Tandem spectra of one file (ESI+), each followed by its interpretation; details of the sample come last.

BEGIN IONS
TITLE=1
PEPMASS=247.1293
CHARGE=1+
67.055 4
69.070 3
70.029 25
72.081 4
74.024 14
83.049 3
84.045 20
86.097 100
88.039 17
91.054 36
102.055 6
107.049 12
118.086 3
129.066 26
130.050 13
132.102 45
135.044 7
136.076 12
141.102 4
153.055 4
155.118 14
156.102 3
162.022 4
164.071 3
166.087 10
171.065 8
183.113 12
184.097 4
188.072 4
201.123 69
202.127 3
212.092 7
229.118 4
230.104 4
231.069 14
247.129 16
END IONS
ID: Likely formula C10H18N2O5 ([M+H]+, ion C10H19N2O5+). Estimated probability 1.00. RT = 0.9 min.
Structure candidates for C10H18N2O5 [M+H]+, most likely first: Asp-Ile, CCC(C)C(NC(=O)C(N)CC(=O)O)C(=O)O (0.07); beta-Asp-Ile, CCC(C)C(NC(=O)CC(N)C(=O)O)C(=O)O (0.03); beta-Aspartylleucine, CC(C)CC(NC(=O)CC(N)C(=O)O)C(=O)O (0.03); not listed (0.87)
Peak formulas, by exact mass: 70.029 = C3H4NO+; 74.024 = C2H4NO2+; 84.045 = C4H6NO+; 86.097 = C5H12N+; 88.039 = C3H6NO2+; 91.054 = C7H7+; 102.055 = C4H8NO2+; 107.049 = C7H7O+; 129.066 = C5H9N2O2+; 130.050 = C5H8NO3+; 132.102 = C6H14NO2+; 135.044 = C8H7O2+; 136.076 = C8H10NO+; 153.055 = C8H9O3+ (C2H10N2O2 lost); 155.118 = C8H15N2O+ (C2H4O4 lost); 166.087 = C9H12NO2+ (CH7NO3 lost); 171.065 = C8H11O4+ (C2H8N2O lost); 183.113 = C9H15N2O2+ (CH2O2 + H2O lost); 201.123 = C9H17N2O3+ (CH2O2 lost); 212.092 = C10H14NO4+ (H2O + NH3 lost); 247.129 = precursor

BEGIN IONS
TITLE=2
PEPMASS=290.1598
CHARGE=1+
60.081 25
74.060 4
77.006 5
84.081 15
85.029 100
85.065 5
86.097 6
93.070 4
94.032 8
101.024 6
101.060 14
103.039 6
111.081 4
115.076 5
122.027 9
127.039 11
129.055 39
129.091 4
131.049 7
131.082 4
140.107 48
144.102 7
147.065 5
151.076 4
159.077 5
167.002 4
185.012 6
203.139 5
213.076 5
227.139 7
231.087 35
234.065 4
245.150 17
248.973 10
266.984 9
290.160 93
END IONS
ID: Lipid: CAR 6:1;O2 (C13H23NO6, [M+H]+). RT = 0.9 min.
Peak formulas, by exact mass: 60.081 = C3H10N+; 74.060 = C3H8NO+; 84.081 = C5H10N+; 85.029 = C4H5O2+; 85.065 = C5H9O+; 86.097 = C5H12N+; 93.070 = C7H9+; 101.024 = C4H5O3+; 101.060 = C5H9O2+; 103.039 = C4H7O3+; 111.081 = C7H11O+; 115.076 = C6H11O2+; 127.039 = C6H7O3+; 129.055 = C6H9O3+; 129.091 = C7H13O2+; 131.049 = C9H7O+; 140.107 = C8H14NO+; 144.102 = C7H14NO2+; 147.065 = C6H11O4+; 151.076 = C9H11O2+; 213.076 = C10H13O5+ (C3H11NO lost); 231.087 = C10H15O6+ (C3H9N lost); 290.160 = precursor

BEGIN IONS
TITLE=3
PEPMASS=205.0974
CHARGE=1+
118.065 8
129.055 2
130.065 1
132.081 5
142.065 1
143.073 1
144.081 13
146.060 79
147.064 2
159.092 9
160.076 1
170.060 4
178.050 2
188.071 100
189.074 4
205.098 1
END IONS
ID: Neutral formula C11H12N2O2 ([M+H]+); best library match Tryptophan, SMILES NC(Cc1c[nH]c2ccccc12)C(=O)O. Ambiguous: O=C(O)CNCc1c[nH]c2ccccc12 fits too. RT = 0.9 min.
Peak formulas, by exact mass: 118.065 = C8H8N+ (C3H5NO2 lost); 130.065 = C9H8N+ (C2H5NO2 lost); 132.081 = C9H10N+ (C2H3NO2 lost); 142.065 = C10H8N+ (CH5NO2 lost); 144.081 = C10H10N+ (CH3NO2 lost); 146.060 = C9H8NO+ (C2H5NO lost); 159.092 = C10H11N2+ (CH2O2 lost); 160.076 = C10H10NO+ (CH3NO lost); 170.060 = C11H8NO+ (H2O + NH3 lost); 188.071 = C11H10NO2+ (NH3 lost); 205.098 = precursor

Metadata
Source: Homo sapiens
Instrument: Q Exactive
This injection: material: urine; clinical group: healthy; method: C18 positive ESI, Q Exactive; extract: methanol
Study: Amerindians UrbanizationGradient
